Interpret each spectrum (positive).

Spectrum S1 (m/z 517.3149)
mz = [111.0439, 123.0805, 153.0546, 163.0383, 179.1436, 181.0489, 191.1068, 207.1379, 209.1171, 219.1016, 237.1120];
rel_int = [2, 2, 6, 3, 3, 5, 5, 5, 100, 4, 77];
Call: The ion is C30H45O7+. Confidence 0.99. Retention 1252 s.
Annotated peaks: m/z 153.0546 C8H9O3+ | m/z 181.0489 C9H9O4+ | m/z 191.1068 C12H15O2+ | m/z 207.1379 C13H19O2+ | m/z 209.1171 C12H17O3+ | m/z 237.1120 C13H17O4+

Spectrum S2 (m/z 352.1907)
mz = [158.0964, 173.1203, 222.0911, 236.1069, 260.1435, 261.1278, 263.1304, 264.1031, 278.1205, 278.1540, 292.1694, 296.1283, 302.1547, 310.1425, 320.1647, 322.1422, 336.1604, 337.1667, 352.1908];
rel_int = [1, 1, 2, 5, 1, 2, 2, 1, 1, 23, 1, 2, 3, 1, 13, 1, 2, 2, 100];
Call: The ion is C22H26NO3+. Confidence 0.99. Retention 1274 s.
Annotated peaks: m/z 222.0911 C15H12NO+ | m/z 236.1069 C16H14NO+ | m/z 261.1278 C19H17O+ (C3H9NO2 lost) | m/z 278.1540 C19H20NO+ (C3H6O2 lost) | m/z 292.1694 C20H22NO+ (C2H4O2 lost) | m/z 296.1283 C18H18NO3+ (C4H8 lost) | m/z 302.1547 C21H20NO+ (CH6O2 lost) | m/z 310.1425 C19H20NO3+ (C3H6 lost) | m/z 320.1647 C21H22NO2+ (CH4O lost) | m/z 352.1908 precursor

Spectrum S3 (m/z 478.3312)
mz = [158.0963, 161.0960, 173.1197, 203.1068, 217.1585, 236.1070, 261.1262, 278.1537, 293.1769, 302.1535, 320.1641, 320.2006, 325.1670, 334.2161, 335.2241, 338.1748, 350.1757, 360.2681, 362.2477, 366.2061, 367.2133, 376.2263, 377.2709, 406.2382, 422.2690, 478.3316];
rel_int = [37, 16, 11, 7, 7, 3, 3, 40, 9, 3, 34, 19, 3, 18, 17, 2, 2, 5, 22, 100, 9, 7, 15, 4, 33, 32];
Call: Best ion formula, uncertain: C31H44NO3+. Confidence 0.82. Retention 1289 s.
Annotated peaks: m/z 158.0963 C11H12N+ | m/z 161.0960 C11H13O+ | m/z 173.1197 C12H15N+• | m/z 203.1068 C13H15O2+ | m/z 217.1585 C15H21O+ | m/z 278.1537 C19H20NO+ | m/z 320.1641 C21H22NO2+ | m/z 320.2006 C22H26NO+ | m/z 334.2161 C23H28NO+ | m/z 335.2241 C23H29NO+• | m/z 360.2681 C26H34N+ | m/z 362.2477 C25H32NO+ | m/z 366.2061 C23H28NO3+ | m/z 376.2263 C25H30NO2+ | m/z 377.2709 C26H35NO+• | m/z 406.2382 C26H32NO3+ (C5H12 lost) | m/z 422.2690 C27H36NO3+ (C4H8 lost) | m/z 478.3316 precursor

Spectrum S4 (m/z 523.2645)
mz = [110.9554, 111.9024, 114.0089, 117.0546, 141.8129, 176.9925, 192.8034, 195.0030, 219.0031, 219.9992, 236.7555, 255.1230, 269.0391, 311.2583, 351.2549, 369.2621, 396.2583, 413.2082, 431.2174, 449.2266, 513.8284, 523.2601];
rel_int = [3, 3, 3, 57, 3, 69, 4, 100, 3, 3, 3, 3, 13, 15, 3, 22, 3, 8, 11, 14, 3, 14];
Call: Likely formula C22H45O10P ([M+Na]+, ion C22H45NaO10P+). Confidence 0.95. Retention 1490 s.
Annotated peaks: m/z 117.0546 C5H9O3+ | m/z 176.9925 C3H7NaO5P+ | m/z 195.0030 C3H9NaO6P+ | m/z 311.2583 C19H35O3+ | m/z 369.2621 C21H37O5+ | m/z 413.2082 C21H34O6P+ | m/z 449.2266 C19H39NaO8P+ (C3H6O2 lost) | m/z 523.2601 precursor

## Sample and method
Source given for the study: environmental samples
Acquired on: Q Exactive
Preparation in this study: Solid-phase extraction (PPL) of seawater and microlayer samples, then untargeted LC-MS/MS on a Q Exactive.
Extract: solid-phase extraction (PPL)
Material: dissolved organic matter
Setting: seaspray mesocosm
Study: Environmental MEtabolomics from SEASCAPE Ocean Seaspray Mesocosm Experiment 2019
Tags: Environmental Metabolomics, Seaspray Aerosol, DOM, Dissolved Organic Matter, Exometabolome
